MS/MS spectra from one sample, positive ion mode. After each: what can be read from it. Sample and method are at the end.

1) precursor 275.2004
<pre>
mz[55.0552] = 9 (C4H7+)
mz[67.0551] = 13 (C5H7+)
mz[69.0707] = 11 (C5H9+)
mz[79.0550] = 12 (C6H7+)
mz[81.0706] = 17 (C6H9+)
mz[83.0862] = 8 (C6H11+)
mz[91.0547] = 32 (C7H7+)
mz[93.0704] = 17 (C7H9+)
mz[95.0861] = 17 (C7H11+)
mz[105.0703] = 49 (C8H9+)
mz[107.0860] = 12 (C8H11+)
mz[109.1014] = 5 (C8H13+)
mz[117.0700] = 8 (C9H9+)
mz[119.0858] = 42 (C9H11+)
mz[121.1012] = 5
mz[129.0696] = 3 (C10H9+)
mz[131.0856] = 14 (C10H11+)
mz[133.1013] = 36
mz[135.0802] = 4 (C9H11O+)
mz[135.1170] = 3 (C10H15+)
mz[137.0963] = 6 (C9H13O+)
mz[145.1011] = 14 (C11H13+)
mz[147.1168] = 31 (C11H15+)
mz[149.0962] = 6 (C10H13O+)
mz[157.1014] = 6 (C12H13+)
mz[159.1169] = 14 (C12H15+)
mz[161.0963] = 3 (C11H13O+)
mz[161.1328] = 10 (C12H17+)
mz[163.1113] = 4
mz[169.1008] = 4
mz[171.1170] = 6 (C13H15+)
mz[173.1327] = 11 (C13H17+)
mz[183.1170] = 5
mz[239.1805] = 4 (C18H23+ (2 H2O lost))
mz[257.1895] = 14
mz[275.2006] = 100 (C18H27O2+ (precursor))
</pre>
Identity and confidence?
Ion formula C18H27O2+; adduct and structure open. Likely class: Fatty Acyls. Eluted at 3.5 min.

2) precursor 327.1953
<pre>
mz[57.0344] = 7 (C3H5O+)
mz[67.0551] = 7 (C5H7+)
mz[79.0551] = 10 (C6H7+)
mz[81.0708] = 17 (C6H9+)
mz[83.0498] = 7 (C5H7O+)
mz[91.0550] = 8 (C7H7+)
mz[93.0708] = 12 (C7H9+)
mz[95.0861] = 14 (C7H11+)
mz[105.0706] = 12 (C8H9+)
mz[107.0859] = 13 (C8H11+)
mz[119.0858] = 7 (C9H11+)
mz[131.0859] = 9 (C10H11+)
mz[133.1012] = 8
mz[145.1017] = 9 (C11H13+)
mz[157.1013] = 14 (C12H13+)
mz[159.0806] = 7 (C11H11O+)
mz[161.0602] = 6 (C10H9O2+)
mz[171.1165] = 6 (C13H15+)
mz[173.0965] = 100 (C12H13O+)
mz[175.1118] = 9 (C12H15O+)
mz[183.1175] = 7 (C14H15+)
mz[185.0966] = 8 (C13H13O+)
mz[185.1329] = 6 (C14H17+)
mz[187.1118] = 7 (C13H15O+)
mz[195.1175] = 8 (C15H15+)
mz[207.1178] = 7 (C16H15+)
mz[209.1332] = 8 (C16H17+)
mz[211.1122] = 7 (C15H15O+)
mz[225.1281] = 7 (C16H17O+)
mz[227.1433] = 25 (C16H19O+)
mz[237.1289] = 6 (C17H17O+ (C4H10O2 lost))
mz[245.1534] = 7 (C16H21O2+ (C5H6O lost))
mz[291.1749] = 9 (C21H23O+ (2 H2O lost))
mz[299.1643] = 12 (C19H23O3+ (C2H4 lost))
mz[309.1845] = 28
mz[327.1967] = 78 (C21H27O3+ (precursor))
</pre>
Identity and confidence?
Ion formula C21H27O3+; adduct and structure open. Eluted at 3.6 min.

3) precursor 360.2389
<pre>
mz[55.0188] = 7 (C3H3O+)
mz[55.0553] = 33 (C4H7+)
mz[57.0345] = 32 (C3H5O+)
mz[67.0552] = 94 (C5H7+)
mz[69.0344] = 33 (C4H5O+)
mz[69.0708] = 57 (C5H9+)
mz[71.0499] = 24 (C4H7O+)
mz[79.0551] = 79 (C6H7+)
mz[80.0627] = 8
mz[81.0343] = 41 (C5H5O+)
mz[81.0707] = 100 (C6H9+)
mz[83.0498] = 50 (C5H7O+)
mz[83.0863] = 19 (C6H11+)
mz[85.0656] = 31 (C5H9O+)
mz[91.0550] = 81 (C7H7+)
mz[93.0707] = 85 (C7H9+)
mz[95.0500] = 32 (C6H7O+)
mz[95.0863] = 37 (C7H11+)
mz[97.0653] = 26 (C6H9O+)
mz[105.0704] = 46 (C8H9+)
mz[107.0495] = 7 (C7H7O+)
mz[107.0858] = 24 (C8H11+)
mz[109.0654] = 8 (C7H9O+)
mz[109.1016] = 22 (C8H13+)
mz[117.0702] = 24 (C9H9+)
mz[119.0861] = 45 (C9H11+)
mz[121.0651] = 8 (C8H9O+)
mz[121.1016] = 34
mz[129.0700] = 7 (C10H9+)
mz[131.0856] = 21 (C10H11+)
mz[133.1015] = 9
mz[143.0855] = 7 (C11H11+)
mz[145.1009] = 17 (C11H13+)
mz[147.1168] = 27 (C11H15+)
mz[149.0961] = 8 (C10H13O+)
mz[177.1286] = 9 (C12H17O+)
</pre>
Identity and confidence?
C18H34NO6+; most likely C18H30O6 as [M+NH4]+. No structure assigned. Eluted at 3.6 min.

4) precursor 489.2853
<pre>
mz[57.0709] = 41 (C4H9+)
mz[81.0708] = 18 (C6H9+)
mz[83.0500] = 8 (C5H7O+)
mz[85.0656] = 11 (C5H9O+)
mz[93.0704] = 9 (C7H9+)
mz[105.0703] = 16 (C8H9+)
mz[107.0862] = 12 (C8H11+)
mz[119.0859] = 7 (C9H11+)
mz[131.0863] = 7 (C10H11+)
mz[143.0856] = 8 (C11H11+)
mz[145.1016] = 10 (C11H13+)
mz[147.1169] = 7 (C11H15+)
mz[155.0861] = 7 (C12H11+)
mz[157.1014] = 43 (C12H13+)
mz[161.0964] = 10 (C11H13O+)
mz[169.1014] = 7 (C13H13+)
mz[173.0963] = 9 (C12H13O+)
mz[175.1118] = 12 (C12H15O+)
mz[181.1013] = 9 (C14H13+)
mz[185.0966] = 7 (C13H13O+)
mz[195.1177] = 7 (C15H15+)
mz[197.1328] = 13 (C15H17+)
mz[207.1180] = 11 (C16H15+)
mz[209.1338] = 10 (C16H17+)
mz[221.1329] = 23 (C17H17+)
mz[225.1278] = 16 (C16H17O+)
mz[227.1440] = 8 (C16H19O+)
mz[237.1279] = 9 (C17H17O+)
mz[253.1596] = 10 (C18H21O+)
mz[263.1801] = 15 (C20H23+)
mz[281.1902] = 18 (C20H25O+)
mz[291.1743] = 41
mz[309.1855] = 100 (C21H25O2+)
mz[327.1955] = 11 (C21H27O3+)
mz[411.2532] = 22 (C26H35O4+ (C2H6O3 lost))
mz[471.2764] = 7 (C28H39O6+ (H2O lost))
</pre>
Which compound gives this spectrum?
Ion formula C28H41O7+; adduct and structure open. Likely class: Steroids and steroid derivatives. Eluted at 3.6 min.

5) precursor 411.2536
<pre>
mz[57.0343] = 6 (C3H5O+)
mz[57.0709] = 47 (C4H9+)
mz[81.0707] = 18 (C6H9+)
mz[83.0499] = 4 (C5H7O+)
mz[85.0652] = 3
mz[91.0550] = 3
mz[93.0707] = 7 (C7H9+)
mz[105.0704] = 11 (C8H9+)
mz[107.0860] = 8 (C8H11+)
mz[121.0651] = 9 (C8H9O+)
mz[129.0701] = 3
mz[133.1019] = 3
mz[149.0968] = 4
mz[157.1015] = 18 (C12H13+)
mz[159.0808] = 4
mz[169.1017] = 4
mz[171.1172] = 3
mz[173.0964] = 8 (C12H13O+)
mz[197.1327] = 4 (C15H17+)
mz[209.1327] = 9 (C16H17+)
mz[221.1320] = 16
mz[225.1278] = 8 (C16H17O+)
mz[227.1435] = 18 (C16H19O+)
mz[233.1330] = 3
mz[235.1485] = 4
mz[237.1273] = 14 (C17H17O+)
mz[239.1430] = 8 (C17H19O+)
mz[253.1587] = 13 (C18H21O+)
mz[273.1649] = 3
mz[281.1520] = 3
mz[291.1745] = 26 (C21H23O+)
mz[309.1850] = 100 (C21H25O2+)
mz[377.8220] = 4
mz[377.8663] = 6
mz[377.9065] = 3
mz[411.2528] = 20 (C26H35O4+ (precursor))
</pre>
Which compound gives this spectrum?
Ion formula C26H35O4+; adduct and structure open. Likely class: Steroids and steroid derivatives. Eluted at 3.6 min.
Chance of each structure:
Hydrocortisone valerate, CCCCC(=O)OC1(C(=O)CO)CCC2C3CCC4=CC(=O)CCC4(C)C3C(O)CC21C as [M+H-2H2O]+: 9%
CC(OC(=O)C(C)(C)C)C1CCC2=C3C=CC4=CC(=O)CCC4(C=O)C3CCC21C as [M+H]+: 8%
CCCCC(=O)OC(C=O)=C1CCC2C3CCC4=CC(=O)CCC4(C)C3=CCC12C as [M+H]+: 7%
CC(C)(C)C(=O)OCC(=O)C1(O)CCC2C3CCC4=CC(=O)CCC4(C)C3C(O)CC21C as [M+H-2H2O]+: 7%
CC(C)CC(=O)OC(C=O)=C1CCC2C3CCC4=CC(=O)CCC4(C)C3=CCC12C as [M+H]+: 5%
something else: 64%

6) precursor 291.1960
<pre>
mz[67.0550] = 42 (C5H7+)
mz[69.0707] = 43 (C5H9+)
mz[79.0548] = 45 (C6H7+)
mz[81.0342] = 20 (C5H5O+)
mz[81.0705] = 65 (C6H9+)
mz[91.0547] = 43 (C7H7+)
mz[93.0702] = 45 (C7H9+)
mz[95.0496] = 30 (C6H7O+)
mz[95.0859] = 35 (C7H11+)
mz[105.0701] = 52 (C8H9+)
mz[107.0495] = 29 (C7H7O+)
mz[107.0857] = 36 (C8H11+)
mz[109.0649] = 19 (C7H9O+)
mz[109.1013] = 33 (C8H13+)
mz[117.0699] = 20 (C9H9+)
mz[119.0857] = 52 (C9H11+)
mz[121.0647] = 24 (C8H9O+)
mz[121.1012] = 23
mz[123.0805] = 20 (C8H11O+)
mz[129.0697] = 19 (C10H9+)
mz[131.0855] = 49 (C10H11+)
mz[133.1013] = 24
mz[135.0799] = 33
mz[145.1008] = 36 (C11H13+)
mz[147.0800] = 22 (C10H11O+)
mz[147.1166] = 20 (C11H15+)
mz[149.0959] = 34 (C10H13O+)
mz[157.1010] = 43 (C12H13+)
mz[161.0961] = 20 (C11H13O+)
mz[233.1324] = 24
mz[235.1485] = 20
mz[258.1401] = 19
mz[263.1779] = 34
mz[273.1620] = 25
mz[273.1871] = 75 (C18H25O2+ (H2O lost))
mz[291.1960] = 100 (C18H27O3+ (precursor))
</pre>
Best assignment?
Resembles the [M+H-H2O]+ spectrum of FA 18:3;O2 (m/z 293.2111); the precursor differs by -H2. That gives C18H27O3+. The link is tentative. Eluted at 3.6 min.

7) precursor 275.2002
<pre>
mz[55.0551] = 7 (C4H7+)
mz[67.0551] = 13 (C5H7+)
mz[69.0708] = 12 (C5H9+)
mz[79.0550] = 14 (C6H7+)
mz[81.0707] = 23 (C6H9+)
mz[83.0861] = 7 (C6H11+)
mz[91.0549] = 28 (C7H7+)
mz[93.0707] = 16 (C7H9+)
mz[95.0496] = 5 (C6H7O+)
mz[95.0863] = 14 (C7H11+)
mz[97.0653] = 7 (C6H9O+)
mz[105.0704] = 44 (C8H9+)
mz[107.0859] = 16 (C8H11+)
mz[109.0653] = 6 (C7H9O+)
mz[109.1016] = 9 (C8H13+)
mz[117.0704] = 8 (C9H9+)
mz[119.0860] = 34 (C9H11+)
mz[121.1017] = 7
mz[131.0857] = 15 (C10H11+)
mz[133.1014] = 37
mz[143.0859] = 5 (C11H11+)
mz[145.1015] = 18 (C11H13+)
mz[147.1170] = 31 (C11H15+)
mz[149.0963] = 7 (C10H13O+)
mz[157.1018] = 5 (C12H13+)
mz[159.1171] = 15 (C12H15+)
mz[161.1327] = 9 (C12H17+)
mz[163.1118] = 6 (C11H15O+)
mz[171.1170] = 6 (C13H15+)
mz[173.1328] = 9 (C13H17+)
mz[183.1174] = 5
mz[185.1336] = 5 (C14H17+ (C4H10O2 lost))
mz[199.1486] = 5 (C15H19+ (C3H8O2 lost))
mz[239.1796] = 5 (C18H23+ (2 H2O lost))
mz[257.1899] = 11 (C18H25O+ (H2O lost))
mz[275.2011] = 100 (C18H27O2+ (precursor))
</pre>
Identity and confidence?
Ion formula C18H27O2+; adduct and structure open. Likely class: Fatty Acyls. Eluted at 3.6 min.

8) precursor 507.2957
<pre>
mz[55.0552] = 17 (C4H7+)
mz[81.0707] = 13 (C6H9+)
mz[83.0499] = 83 (C5H7O+)
mz[93.0704] = 6 (C7H9+)
mz[105.0340] = 5 (C7H5O+)
mz[105.0703] = 7 (C8H9+)
mz[107.0861] = 19 (C8H11+)
mz[109.1016] = 5 (C8H13+)
mz[119.0858] = 15 (C9H11+)
mz[121.0650] = 4 (C8H9O+)
mz[121.1015] = 16
mz[131.0856] = 6 (C10H11+)
mz[133.1015] = 5
mz[143.0856] = 7 (C11H11+)
mz[145.1014] = 13 (C11H13+)
mz[147.1172] = 6 (C11H15+)
mz[149.0965] = 7 (C10H13O+)
mz[157.1015] = 17 (C12H13+)
mz[159.1172] = 5 (C12H15+)
mz[161.0961] = 5 (C11H13O+)
mz[175.1118] = 5 (C12H15O+)
mz[185.0962] = 5 (C13H13O+)
mz[185.1329] = 5 (C14H17+)
mz[195.1168] = 13 (C15H15+)
mz[199.1484] = 5 (C15H19+)
mz[223.1485] = 6 (C17H19+)
mz[249.1640] = 6 (C19H21+)
mz[251.1803] = 14 (C19H23+)
mz[265.1952] = 6 (C20H25+)
mz[275.1787] = 13
mz[293.1901] = 48
mz[311.2008] = 100 (C21H27O2+)
mz[329.2121] = 72 (C21H29O3+)
mz[377.7715] = 5
mz[377.8102] = 7
mz[377.8509] = 5
</pre>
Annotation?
C28H43O8+; most likely C28H42O8 as [M+H]+. No structure assigned. Eluted at 3.6 min.

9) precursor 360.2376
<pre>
mz[55.0552] = 15 (C4H7+)
mz[57.0345] = 9 (C3H5O+)
mz[57.9412] = 6
mz[67.0552] = 82 (C5H7+)
mz[69.0344] = 73 (C4H5O+)
mz[69.0708] = 55 (C5H9+)
mz[70.0421] = 7
mz[71.0499] = 38 (C4H7O+)
mz[79.0549] = 69 (C6H7+)
mz[81.0343] = 13 (C5H5O+)
mz[81.0706] = 100 (C6H9+)
mz[83.0498] = 54 (C5H7O+)
mz[83.0860] = 10 (C6H11+)
mz[85.0654] = 40 (C5H9O+)
mz[87.0447] = 14 (C4H7O2+)
mz[91.0548] = 60 (C7H7+)
mz[93.0704] = 73 (C7H9+)
mz[95.0496] = 35 (C6H7O+)
mz[95.0863] = 48 (C7H11+)
mz[97.0653] = 15 (C6H9O+)
mz[105.0704] = 55 (C8H9+)
mz[107.0861] = 29 (C8H11+)
mz[109.0654] = 14 (C7H9O+)
mz[111.0803] = 7 (C7H11O+)
mz[117.0704] = 12 (C9H9+)
mz[119.0859] = 29 (C9H11+)
mz[121.0650] = 11 (C8H9O+)
mz[121.1015] = 13
mz[125.0965] = 6 (C8H13O+)
mz[129.0705] = 7 (C10H9+)
mz[131.0853] = 12 (C10H11+)
mz[133.1015] = 27
mz[135.1170] = 7 (C10H15+)
mz[137.0958] = 9 (C9H13O+)
mz[143.0853] = 10 (C11H11+)
mz[145.1012] = 14 (C11H13+)
</pre>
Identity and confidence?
C18H34NO6+; most likely C18H30O6 as [M+NH4]+. No structure assigned. Eluted at 3.6 min.

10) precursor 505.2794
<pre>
mz[57.0708] = 100 (C4H9+)
mz[81.0706] = 18 (C6H9+)
mz[83.0500] = 9 (C5H7O+)
mz[85.0655] = 20 (C5H9O+)
mz[93.0704] = 14 (C7H9+)
mz[105.0703] = 9 (C8H9+)
mz[111.0445] = 12 (C6H7O2+)
mz[131.0856] = 12 (C10H11+)
mz[143.0858] = 18 (C11H11+)
mz[145.0644] = 13 (C10H9O+)
mz[145.1010] = 12 (C11H13+)
mz[157.1013] = 17 (C12H13+)
mz[159.0809] = 16 (C11H11O+)
mz[169.1013] = 13 (C13H13+)
mz[171.1170] = 12 (C13H15+)
mz[173.0966] = 21 (C12H13O+)
mz[185.1325] = 10 (C14H17+)
mz[187.1120] = 14 (C13H15O+)
mz[195.1170] = 16 (C15H15+)
mz[197.0959] = 19 (C14H13O+)
mz[199.1118] = 19 (C14H15O+)
mz[207.1167] = 11 (C16H15+)
mz[209.1330] = 22 (C16H17+)
mz[213.1278] = 11 (C15H17O+)
mz[215.1069] = 22 (C14H15O2+)
mz[221.1321] = 9
mz[237.1278] = 14 (C17H17O+)
mz[261.1637] = 9 (C20H21+)
mz[279.1738] = 19
mz[289.1584] = 9
mz[297.1855] = 12 (C20H25O2+)
mz[307.1688] = 21
mz[325.1791] = 38
mz[343.1911] = 22 (C21H27O4+)
mz[427.2476] = 10 (C26H35O5+ (C2H6O3 lost))
mz[505.2794] = 26 (C28H41O8+ (precursor))
</pre>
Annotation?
Ion formula C28H41O8+; adduct and structure open. Eluted at 3.6 min.

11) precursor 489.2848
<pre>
mz[55.0553] = 8 (C4H7+)
mz[57.0710] = 29 (C4H9+)
mz[79.0550] = 7 (C6H7+)
mz[81.0707] = 12 (C6H9+)
mz[83.0501] = 25 (C5H7O+)
mz[85.0657] = 10 (C5H9O+)
mz[93.0707] = 12 (C7H9+)
mz[105.0706] = 15 (C8H9+)
mz[107.0859] = 13 (C8H11+)
mz[119.0863] = 10 (C9H11+)
mz[121.1017] = 15
mz[145.1015] = 10 (C11H13+)
mz[155.0860] = 8 (C12H11+)
mz[157.1016] = 31 (C12H13+)
mz[161.0960] = 7 (C11H13O+)
mz[169.1017] = 9 (C13H13+)
mz[173.0966] = 8 (C12H13O+)
mz[175.1122] = 9 (C12H15O+)
mz[195.1176] = 7 (C15H15+)
mz[197.1333] = 13 (C15H17+)
mz[207.1171] = 8 (C16H15+)
mz[209.1334] = 9 (C16H17+)
mz[221.1331] = 17 (C17H17+)
mz[225.1280] = 15 (C16H17O+)
mz[253.1593] = 7 (C18H21O+)
mz[263.1786] = 15
mz[281.1911] = 13 (C20H25O+)
mz[291.1746] = 36
mz[293.1902] = 9 (C21H25O+)
mz[309.1854] = 100 (C21H25O2+)
mz[311.2011] = 15 (C21H27O2+)
mz[327.1963] = 13 (C21H27O3+)
mz[329.2126] = 10 (C21H29O3+)
mz[411.2538] = 24 (C26H35O4+ (C2H6O3 lost))
mz[471.2762] = 7 (C28H39O6+ (H2O lost))
mz[489.2892] = 13 (C28H41O7+ (precursor))
</pre>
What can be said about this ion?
Ion formula C28H41O7+; adduct and structure open. Likely class: Steroids and steroid derivatives. Eluted at 3.6 min.

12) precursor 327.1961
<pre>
mz[79.0551] = 3
mz[81.0707] = 11 (C6H9+)
mz[91.0548] = 4
mz[93.0706] = 9 (C7H9+)
mz[95.0863] = 4
mz[98.9849] = 60
mz[105.0706] = 4 (C8H9+)
mz[107.0861] = 4 (C8H11+)
mz[121.1022] = 3
mz[143.0861] = 4
mz[145.1012] = 8 (C11H13+)
mz[155.0856] = 4
mz[157.1017] = 10 (C12H13+)
mz[159.0806] = 7 (C11H11O+)
mz[161.0602] = 4 (C10H9O2+)
mz[169.1013] = 4
mz[171.1175] = 3
mz[173.0966] = 100 (C12H13O+)
mz[174.9927] = 10
mz[175.1120] = 5 (C12H15O+)
mz[185.0972] = 3
mz[197.1331] = 3
mz[199.1127] = 4 (C14H15O+)
mz[207.1176] = 4
mz[209.1335] = 9 (C16H17+)
mz[211.1124] = 4
mz[213.1277] = 4
mz[223.1490] = 4
mz[227.1079] = 4
mz[227.1436] = 18 (C16H19O+)
mz[229.1235] = 4
mz[263.1787] = 3
mz[281.1904] = 4 (C20H25O+ (CH2O2 lost))
mz[299.1642] = 11 (C19H23O3+ (C2H4 lost))
mz[309.1852] = 22 (C21H25O2+ (H2O lost))
mz[327.1965] = 47 (C21H27O3+ (precursor))
</pre>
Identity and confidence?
Ion formula C21H27O3+; adduct and structure open. Eluted at 3.6 min.

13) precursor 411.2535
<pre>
mz[55.0551] = 5 (C4H7+)
mz[57.0344] = 5 (C3H5O+)
mz[57.0709] = 43 (C4H9+)
mz[81.0708] = 10 (C6H9+)
mz[83.0499] = 9 (C5H7O+)
mz[85.0655] = 8 (C5H9O+)
mz[93.0707] = 8 (C7H9+)
mz[105.0705] = 9 (C8H9+)
mz[107.0860] = 5 (C8H11+)
mz[119.0859] = 6 (C9H11+)
mz[121.0655] = 6 (C8H9O+)
mz[145.1013] = 6 (C11H13+)
mz[155.0856] = 6 (C12H11+)
mz[157.1010] = 13 (C12H13+)
mz[159.0806] = 5 (C11H11O+)
mz[171.1175] = 5 (C13H15+)
mz[173.0966] = 6 (C12H13O+)
mz[181.1017] = 5 (C14H13+)
mz[185.0969] = 5 (C13H13O+)
mz[197.1326] = 6 (C15H17+)
mz[207.1167] = 5 (C16H15+)
mz[209.1328] = 6 (C16H17+)
mz[221.1326] = 20 (C17H17+)
mz[225.1272] = 10 (C16H17O+)
mz[227.1435] = 24 (C16H19O+)
mz[233.1329] = 6 (C18H17+)
mz[235.1484] = 7 (C18H19+)
mz[237.1273] = 8 (C17H17O+)
mz[239.1429] = 16 (C17H19O+)
mz[253.1580] = 10
mz[263.1793] = 5 (C20H23+)
mz[273.1649] = 6
mz[291.1744] = 32 (C21H23O+)
mz[309.1851] = 100 (C21H25O2+)
mz[393.2429] = 5 (C26H33O3+ (H2O lost))
mz[411.2527] = 25 (C26H35O4+ (precursor))
</pre>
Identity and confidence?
Ion formula C26H35O4+; adduct and structure open. Likely class: Steroids and steroid derivatives. May be an in-source fragment of scan 11. Eluted at 3.6 min.

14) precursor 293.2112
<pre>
mz[55.0551] = 23 (C4H7+)
mz[57.0344] = 18 (C3H5O+)
mz[67.0551] = 30 (C5H7+)
mz[69.0707] = 17 (C5H9+)
mz[79.0552] = 34 (C6H7+)
mz[81.0706] = 36 (C6H9+)
mz[83.0862] = 20 (C6H11+)
mz[85.0655] = 16 (C5H9O+)
mz[91.0548] = 32 (C7H7+)
mz[93.0705] = 51 (C7H9+)
mz[95.0496] = 27 (C6H7O+)
mz[95.0861] = 35 (C7H11+)
mz[97.1016] = 17 (C7H13+)
mz[105.0706] = 35 (C8H9+)
mz[107.0861] = 74 (C8H11+)
mz[109.0651] = 22 (C7H9O+)
mz[109.1017] = 9 (C8H13+)
mz[119.0862] = 19 (C9H11+)
mz[121.1017] = 23
mz[125.0959] = 18 (C8H13O+)
mz[131.0858] = 20 (C10H11+)
mz[133.1015] = 39
mz[135.0804] = 9 (C9H11O+)
mz[145.1012] = 18 (C11H13+)
mz[147.1168] = 27 (C11H15+)
mz[149.0963] = 21 (C10H13O+)
mz[151.1121] = 10 (C10H15O+)
mz[159.1170] = 23 (C12H15+)
mz[161.1326] = 10 (C12H17+)
mz[163.1118] = 17 (C11H15O+)
mz[203.1442] = 18 (C14H19O+ (C4H10O2 lost))
mz[219.1740] = 22
mz[221.1543] = 19 (C14H21O2+ (C4H8O lost))
mz[257.1906] = 27 (C18H25O+ (2 H2O lost))
mz[275.2015] = 100 (C18H27O2+ (H2O lost))
mz[293.2116] = 28 (C18H29O3+ (precursor))
</pre>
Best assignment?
Ion formula C18H29O3+; adduct and structure open. Likely class: Fatty Acyls. Eluted at 3.6 min.

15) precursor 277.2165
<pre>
mz[55.0552] = 10 (C4H7+)
mz[67.0552] = 32 (C5H7+)
mz[69.0707] = 16 (C5H9+)
mz[71.0865] = 17 (C5H11+)
mz[79.0550] = 48 (C6H7+)
mz[81.0707] = 37 (C6H9+)
mz[83.0861] = 9 (C6H11+)
mz[85.0655] = 8 (C5H9O+)
mz[91.0550] = 18 (C7H7+)
mz[93.0706] = 78 (C7H9+)
mz[95.0496] = 9 (C6H7O+)
mz[95.0862] = 26 (C7H11+)
mz[99.0811] = 19 (C6H11O+)
mz[105.0705] = 23 (C8H9+)
mz[107.0861] = 52 (C8H11+)
mz[109.0653] = 8 (C7H9O+)
mz[109.1014] = 15 (C8H13+)
mz[119.0859] = 19 (C9H11+)
mz[121.1015] = 30
mz[131.0857] = 8 (C10H11+)
mz[133.1015] = 23
mz[135.1171] = 33 (C10H15+)
mz[145.1011] = 12 (C11H13+)
mz[147.1171] = 17 (C11H15+)
mz[149.1327] = 22 (C11H17+)
mz[151.1119] = 12 (C10H15O+)
mz[157.1015] = 8
mz[159.1169] = 9 (C12H15+)
mz[161.0961] = 7 (C11H13O+)
mz[161.1331] = 12 (C12H17+)
mz[163.1121] = 14 (C11H15O+)
mz[163.1480] = 7 (C12H19+)
mz[171.1172] = 7
mz[235.1702] = 8 (C15H23O2+ (C3H6 lost))
mz[259.2060] = 12 (C18H27O+ (H2O lost))
mz[277.2164] = 100 (C18H29O2+ (precursor))
</pre>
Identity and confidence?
Ion formula C18H29O2+; adduct and structure open. Eluted at 3.6 min.

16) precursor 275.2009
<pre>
mz[55.0552] = 7 (C4H7+)
mz[57.0344] = 3 (C3H5O+)
mz[67.0551] = 11 (C5H7+)
mz[69.0708] = 9 (C5H9+)
mz[79.0551] = 7 (C6H7+)
mz[81.0707] = 13 (C6H9+)
mz[83.0862] = 6 (C6H11+)
mz[91.0549] = 21 (C7H7+)
mz[93.0709] = 11 (C7H9+)
mz[95.0862] = 13 (C7H11+)
mz[99.0449] = 3 (C5H7O2+)
mz[105.0704] = 41 (C8H9+)
mz[107.0860] = 9 (C8H11+)
mz[109.0654] = 8 (C7H9O+)
mz[109.1018] = 7 (C8H13+)
mz[117.0706] = 7 (C9H9+)
mz[119.0860] = 33 (C9H11+)
mz[121.1016] = 3
mz[131.0858] = 13 (C10H11+)
mz[133.1015] = 31
mz[135.1169] = 3 (C10H15+)
mz[143.0863] = 3 (C11H11+)
mz[145.1015] = 13 (C11H13+)
mz[147.1170] = 27 (C11H15+)
mz[149.0964] = 3 (C10H13O+)
mz[157.1014] = 7 (C12H13+)
mz[159.1172] = 14 (C12H15+)
mz[161.1329] = 7 (C12H17+)
mz[171.1173] = 3 (C13H15+)
mz[173.1328] = 10 (C13H17+)
mz[185.1322] = 4 (C14H17+ (C4H10O2 lost))
mz[203.1432] = 4 (C14H19O+ (C4H8O lost))
mz[211.1496] = 3 (C16H19+ (C2H8O2 lost))
mz[239.1793] = 4 (C18H23+ (2 H2O lost))
mz[257.1906] = 12 (C18H25O+ (H2O lost))
mz[275.2013] = 100 (C18H27O2+ (precursor))
</pre>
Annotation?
Ion formula C18H27O2+; adduct and structure open. Likely class: Fatty Acyls. Eluted at 3.6 min.

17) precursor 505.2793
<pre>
mz[57.0708] = 100 (C4H9+)
mz[81.0704] = 21 (C6H9+)
mz[83.0497] = 14 (C5H7O+)
mz[85.0653] = 19 (C5H9O+)
mz[91.0543] = 12 (C7H7+)
mz[93.0705] = 17 (C7H9+)
mz[105.0702] = 16 (C8H9+)
mz[107.0856] = 8 (C8H11+)
mz[109.0654] = 8 (C7H9O+)
mz[111.0441] = 15 (C6H7O2+)
mz[119.0855] = 15 (C9H11+)
mz[131.0857] = 9 (C10H11+)
mz[143.0855] = 14 (C11H11+)
mz[145.1013] = 20 (C11H13+)
mz[157.1011] = 16 (C12H13+)
mz[159.0802] = 18 (C11H11O+)
mz[159.1165] = 8 (C12H15+)
mz[161.0964] = 14 (C11H13O+)
mz[173.0964] = 25 (C12H13O+)
mz[187.1119] = 15 (C13H15O+)
mz[195.1170] = 15 (C15H15+)
mz[197.0954] = 16
mz[197.1326] = 13 (C15H17+)
mz[199.1120] = 18 (C14H15O+)
mz[209.1326] = 20 (C16H17+)
mz[213.1275] = 15 (C15H17O+)
mz[215.1065] = 21 (C14H15O2+)
mz[279.1745] = 25 (C20H23O+)
mz[297.1855] = 15 (C20H25O2+)
mz[307.1693] = 29
mz[317.1752] = 19 (C19H25O4+)
mz[325.1790] = 58
mz[343.1895] = 32
mz[385.1985] = 8
mz[427.2461] = 17
mz[505.2746] = 50
</pre>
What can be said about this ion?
Ion formula C28H41O8+; adduct and structure open. Eluted at 3.6 min.

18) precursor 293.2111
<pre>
mz[55.0552] = 17 (C4H7+)
mz[67.0551] = 38 (C5H7+)
mz[69.0708] = 18 (C5H9+)
mz[71.0864] = 20 (C5H11+)
mz[79.0550] = 28 (C6H7+)
mz[81.0707] = 49 (C6H9+)
mz[83.0862] = 18 (C6H11+)
mz[91.0548] = 25 (C7H7+)
mz[93.0706] = 39 (C7H9+)
mz[95.0497] = 52 (C6H7O+)
mz[95.0862] = 53 (C7H11+)
mz[99.0811] = 20 (C6H11O+)
mz[105.0703] = 31 (C8H9+)
mz[107.0498] = 13 (C7H7O+)
mz[107.0861] = 31 (C8H11+)
mz[109.0655] = 17 (C7H9O+)
mz[109.1016] = 25 (C8H13+)
mz[111.0809] = 14 (C7H11O+)
mz[117.0698] = 14 (C9H9+)
mz[119.0859] = 30 (C9H11+)
mz[121.1013] = 20
mz[123.0806] = 14 (C8H11O+)
mz[131.0858] = 19 (C10H11+)
mz[133.1017] = 29
mz[137.0959] = 17 (C9H13O+)
mz[145.1015] = 15 (C11H13+)
mz[147.1170] = 18 (C11H15+)
mz[149.0956] = 15
mz[151.1119] = 65 (C10H15O+)
mz[155.1063] = 18 (C9H15O2+)
mz[159.1169] = 18 (C12H15+)
mz[163.1122] = 20 (C11H15O+)
mz[177.1273] = 19 (C12H17O+)
mz[257.1902] = 17 (C18H25O+ (2 H2O lost))
mz[275.2009] = 77 (C18H27O2+ (H2O lost))
mz[293.2126] = 100 (C18H29O3+ (precursor))
</pre>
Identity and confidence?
Ion formula C18H29O3+; adduct and structure open. Likely class: Fatty Acyls. Eluted at 3.7 min.

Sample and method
Organism or sample type: Marsdenia verrucosa
Acquired on: Q Exactive
Sample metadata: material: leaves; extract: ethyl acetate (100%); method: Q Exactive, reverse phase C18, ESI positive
Dataset: sdiv ecometabolomics toydataset
Accession: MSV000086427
